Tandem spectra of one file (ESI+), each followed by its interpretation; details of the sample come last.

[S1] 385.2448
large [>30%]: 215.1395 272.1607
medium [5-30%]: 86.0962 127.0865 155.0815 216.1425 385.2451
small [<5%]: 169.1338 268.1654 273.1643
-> Composition C18H33N4O5+; not identified further. Class: Polypeptides. Possibly formed in the source. tR 142 s.
Peak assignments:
385.2451 C18H33N4O5+ (precursor)
272.1607 C12H22N3O4+
268.1654 C13H22N3O3+
215.1395 C10H19N2O3+
155.0815 C7H11N2O2+
127.0865 C6H11N2O+
86.0962 C5H12N+

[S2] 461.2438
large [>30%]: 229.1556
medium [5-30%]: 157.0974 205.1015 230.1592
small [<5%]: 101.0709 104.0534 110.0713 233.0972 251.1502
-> Composition C20H37N4O6S+; not identified further. Class: Carboxylic acids and derivatives. tR 147 s.
Peak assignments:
229.1556 C11H21N2O3+
157.0974 C7H13N2O2+

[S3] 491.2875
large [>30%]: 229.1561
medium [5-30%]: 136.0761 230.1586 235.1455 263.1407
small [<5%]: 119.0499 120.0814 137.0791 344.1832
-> Ion C25H39N4O6+, likely [M+H]+ of C25H38N4O6; structure open. Class: Carboxylic acids and derivatives. tR 152 s.
Ranked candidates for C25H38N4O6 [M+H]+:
tyrosyl-l-valyl-l-prolyl-l-leucine, CC(C)CC(NC(=O)C1CCCN1C(=O)C(NC(=O)C(N)Cc1ccc(O)cc1)C(C)C)C(=O)O 0.46
CCC(C)C(NC(=O)C1CCCN1C(=O)C(NC(=O)C(N)Cc1ccc(O)cc1)C(C)C)C(=O)O (in silico) 0.09
other 0.45
Peak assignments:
263.1407 C14H19N2O3+
235.1455 C13H19N2O2+
229.1561 C11H21N2O3+
136.0761 C8H10NO+

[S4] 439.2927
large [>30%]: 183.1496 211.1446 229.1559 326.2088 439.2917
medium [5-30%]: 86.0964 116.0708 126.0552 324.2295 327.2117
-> Ion C22H39N4O5+, likely [M+H]+ of C22H38N4O5; structure open. Class: Polypeptides. tR 154 s.
Ranked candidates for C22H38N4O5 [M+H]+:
CC(C)CC(N)C(=O)N1CCCC1C(=O)N1CCCC1C(=O)NC(CC(C)C)C(=O)O 0.09
CCC(C)C(N)C(=O)N1CCCC1C(=O)N1CCCC1C(=O)NC(CC(C)C)C(=O)O (in silico) 0.07
CCC(C)C(NC(=O)C1CCCN1C(=O)C1CCCN1C(=O)C(N)CC(C)C)C(=O)O (in silico) 0.04
CCC(C)C(N)C(=O)N1CCCC1C(=O)N1CCCC1C(=O)NC(C(=O)O)C(C)CC (in silico) 0.04
other 0.76
Peak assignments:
439.2917 C22H39N4O5+ (precursor)
326.2088 C16H28N3O4+
324.2295 C17H30N3O3+
229.1559 C11H21N2O3+
211.1446 C11H19N2O2+
183.1496 C10H19N2O+
126.0552 C6H8NO2+
116.0708 C5H10NO2+
86.0964 C5H12N+

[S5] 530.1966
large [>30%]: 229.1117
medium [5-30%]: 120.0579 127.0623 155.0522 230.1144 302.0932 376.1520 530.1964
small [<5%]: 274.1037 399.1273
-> Unassigned. tR 162 s.

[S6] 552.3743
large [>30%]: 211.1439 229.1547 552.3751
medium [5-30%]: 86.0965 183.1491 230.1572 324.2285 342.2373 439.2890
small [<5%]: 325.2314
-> Ion C28H50N5O6+, likely [M+H]+ of C28H49N5O6; structure open. Class: Carboxylic acids and derivatives. tR 170 s.
Ranked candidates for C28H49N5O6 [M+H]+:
CC(C)CC(N)C(=O)N1CCCC1C(=O)NC(CC(C)C)C(=O)N1CCCC1C(=O)NC(CC(C)C)C(=O)O 0.33
CCC(C)C(N)C(=O)N1CCCC1C(=O)NC(C(=O)N1CCCC1C(=O)NC(C(=O)O)C(C)CC)C(C)CC (in silico) 0.10
other 0.57
Peak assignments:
552.3751 C28H50N5O6+ (precursor)
439.2890 C22H39N4O5+
342.2373 C17H32N3O4+
324.2285 C17H30N3O3+
229.1547 C11H21N2O3+
211.1439 C11H19N2O2+
183.1491 C10H19N2O+
86.0965 C5H12N+

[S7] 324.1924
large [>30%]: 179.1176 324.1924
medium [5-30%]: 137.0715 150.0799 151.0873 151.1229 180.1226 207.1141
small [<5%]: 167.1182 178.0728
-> Ion C16H26N3O4+, likely [M+H]+ of C16H25N3O4; structure open. Class: Carboxylic acids and derivatives. tR 180 s.
Peak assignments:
324.1924 C16H26N3O4+ (precursor)
207.1141 C11H15N2O2+
179.1176 C10H15N2O+
178.0728 C9H10N2O2+•
167.1182 C9H15N2O+
151.1229 C9H15N2+
151.0873 C8H11N2O+
150.0799 C8H10N2O+•
137.0715 C7H9N2O+

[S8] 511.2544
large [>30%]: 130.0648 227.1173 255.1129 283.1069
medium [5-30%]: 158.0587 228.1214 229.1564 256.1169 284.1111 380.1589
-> Ion C27H35N4O6+, likely [M+H]+ of C27H34N4O6; structure open. tR 183 s.
Peak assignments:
380.1589 C21H22N3O4+
283.1069 C16H15N2O3+
255.1129 C15H15N2O2+
229.1564 C11H21N2O3+
227.1173 C14H15N2O+
130.0648 C9H8N+

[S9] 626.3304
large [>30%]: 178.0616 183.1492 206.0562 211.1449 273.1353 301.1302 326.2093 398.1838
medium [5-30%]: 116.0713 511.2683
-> Ion C31H44N7O7+, likely [M+H]+ of C31H43N7O7; structure open. Class: Carboxylic acids and derivatives. tR 190 s.
Peak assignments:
398.1838 C20H24N5O4+
273.1353 C14H17N4O2+
211.1449 C11H19N2O2+
206.0562 C9H8N3O3+
183.1492 C10H19N2O+
178.0616 C8H8N3O2+
116.0713 C5H10NO2+

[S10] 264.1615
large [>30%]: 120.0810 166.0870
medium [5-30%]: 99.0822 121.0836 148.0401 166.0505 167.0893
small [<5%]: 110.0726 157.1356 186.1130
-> C15H21NO3, [M+H]+: Phe-C6:0 or an isomer (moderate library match). CCCCCC(=O)NC(Cc1ccccc1)C(=O)O. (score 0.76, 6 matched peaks). tR 198 s.
Peak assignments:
166.0870 C9H12NO2+ (loss of C6H10O)
120.0810 C8H10N+

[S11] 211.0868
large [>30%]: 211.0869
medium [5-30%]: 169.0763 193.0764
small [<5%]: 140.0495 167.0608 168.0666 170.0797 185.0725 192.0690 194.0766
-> [M+H]+ of C13H10N2O. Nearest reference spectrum 1-acetyl beta carboline, CC(=O)c1nccc2c1[nH]c1ccccc12; the fit is partial, so an isomer is as likely. Belongs to Harmala alkaloids. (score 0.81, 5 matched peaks). tR 203 s.
Peak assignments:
211.0869 C13H11N2O+ (precursor)
193.0764 C13H9N2+ (loss of H2O)
169.0763 C11H9N2+ (loss of C2H2O)
167.0608 C11H7N2+ (loss of C2H4O)

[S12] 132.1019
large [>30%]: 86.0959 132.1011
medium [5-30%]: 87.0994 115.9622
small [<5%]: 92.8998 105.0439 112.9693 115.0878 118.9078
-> Composition C6H14NO2+; not identified further. Class: Carboxylic acids and derivatives. Possibly formed in the source. tR 227 s.
Peak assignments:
132.1011 C6H14NO2+ (precursor)
86.0959 C5H12N+ (loss of CH2O2)

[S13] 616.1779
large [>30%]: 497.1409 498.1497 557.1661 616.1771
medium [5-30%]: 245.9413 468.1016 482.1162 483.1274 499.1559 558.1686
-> No confident match or formula. tR 242 s.

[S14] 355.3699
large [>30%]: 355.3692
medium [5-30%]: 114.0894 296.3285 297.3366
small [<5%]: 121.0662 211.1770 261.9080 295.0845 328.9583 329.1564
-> No annotation. tR 297 s.

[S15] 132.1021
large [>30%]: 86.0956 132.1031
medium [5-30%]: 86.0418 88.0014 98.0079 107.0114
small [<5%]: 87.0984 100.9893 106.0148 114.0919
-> Ion C6H14NO2+, likely [M+H]+ of C6H13NO2; structure open. Class: Carboxylic acids and derivatives. tR 331 s.
Peak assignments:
132.1031 C6H14NO2+ (precursor)
114.0919 C6H12NO+ (loss of H2O)
86.0956 C5H12N+ (loss of CH2O2)

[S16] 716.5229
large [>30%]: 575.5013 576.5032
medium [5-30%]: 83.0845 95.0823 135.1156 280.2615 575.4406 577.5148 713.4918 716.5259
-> Fragments are those of a phosphatidylethanolamine. Mass fits PE 34:2, C39H74NO8P, as [M+H]+. tR 379 s.
Peak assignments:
716.5259 C39H75NO8P+ (precursor)
575.5013 C37H67O4+
83.0845 C6H11+

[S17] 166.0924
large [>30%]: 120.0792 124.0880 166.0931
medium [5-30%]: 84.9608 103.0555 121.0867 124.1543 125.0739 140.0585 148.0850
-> Unassigned. tR 391 s.

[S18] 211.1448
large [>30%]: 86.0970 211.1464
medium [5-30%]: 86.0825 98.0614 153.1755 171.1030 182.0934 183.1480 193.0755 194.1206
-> Not annotated. tR 426 s.

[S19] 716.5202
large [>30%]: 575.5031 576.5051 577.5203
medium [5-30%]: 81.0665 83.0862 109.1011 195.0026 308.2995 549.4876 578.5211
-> PE 34:2, C39H74NO8P, [M+H]+; phosphatidylethanolamine by its class-specific fragments. tR 430 s.
Peak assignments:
577.5203 C37H69O4+
575.5031 C37H67O4+
549.4876 C35H65O4+
109.1011 C8H13+
83.0862 C6H11+

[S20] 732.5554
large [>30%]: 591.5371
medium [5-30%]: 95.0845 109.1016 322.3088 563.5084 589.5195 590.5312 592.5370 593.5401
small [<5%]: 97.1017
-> Level 3: PE 35:1 | C40H78NO8P | [M+H]+. tR 430 s.
Peak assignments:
591.5371 C38H71O4+
590.5312 C34H73NO4P+
589.5195 C38H69O4+
563.5084 C39H65NO+•
322.3088 C21H40NO+
109.1016 C8H13+
97.1017 C7H13+

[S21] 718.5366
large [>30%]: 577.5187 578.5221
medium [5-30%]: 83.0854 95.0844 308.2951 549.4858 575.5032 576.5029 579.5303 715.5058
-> Lipid: PE 34:1 (C39H76NO8P, [M+H]+). tR 480 s.
Peak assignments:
577.5187 C37H69O4+
575.5032 C37H67O4+
549.4858 C35H65O4+
308.2951 C20H38NO+
83.0854 C6H11+

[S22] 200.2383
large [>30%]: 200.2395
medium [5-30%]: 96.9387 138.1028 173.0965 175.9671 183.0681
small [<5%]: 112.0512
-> No confident match or formula. tR 497 s.

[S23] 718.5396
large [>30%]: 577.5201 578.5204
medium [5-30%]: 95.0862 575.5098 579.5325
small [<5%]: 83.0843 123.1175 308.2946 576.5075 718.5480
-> Level 3: PE 34:1 | C39H76NO8P | [M+H]+. Only the total of carbons and double bonds is known. tR 550 s.
Peak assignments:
579.5325 C37H71O4+
577.5201 C37H69O4+
308.2946 C20H38NO+
123.1175 C9H15+
95.0862 C7H11+

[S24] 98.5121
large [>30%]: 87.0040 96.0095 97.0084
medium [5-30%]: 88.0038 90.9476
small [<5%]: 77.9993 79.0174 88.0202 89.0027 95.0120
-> No annotation. tR 607 s.

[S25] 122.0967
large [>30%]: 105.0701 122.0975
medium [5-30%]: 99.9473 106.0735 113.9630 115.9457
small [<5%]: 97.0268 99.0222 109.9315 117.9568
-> Composition C8H12N+; not identified further. Class: Benzene and substituted derivatives. tR 627 s.
Peak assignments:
122.0975 C8H12N+ (precursor)
105.0701 C8H9+ (loss of NH3)

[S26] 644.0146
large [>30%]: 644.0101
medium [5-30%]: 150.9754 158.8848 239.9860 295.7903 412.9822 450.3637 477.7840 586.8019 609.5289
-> No confident match or formula. tR 638 s.

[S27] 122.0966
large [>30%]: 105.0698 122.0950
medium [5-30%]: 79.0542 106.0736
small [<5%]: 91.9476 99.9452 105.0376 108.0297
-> Composition C8H12N+; not identified further. Class: Benzene and substituted derivatives. tR 682 s.
Peak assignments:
105.0698 C8H9+ (loss of NH3)
79.0542 C6H7+ (loss of C2H5N)

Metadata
Source: Escherichia coli
Acquired on: maXis 4G
Preparation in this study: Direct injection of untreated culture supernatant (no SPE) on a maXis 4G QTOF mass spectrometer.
Extract: untreated, no SPE
Method: direct injection, maXis 4G
Material: culture supernatant
Setting: American Gut bloom isolates
Dataset: AMG Bloom Attack untreated supernatant
Keywords: bloom, bacteria, cultures
Accession: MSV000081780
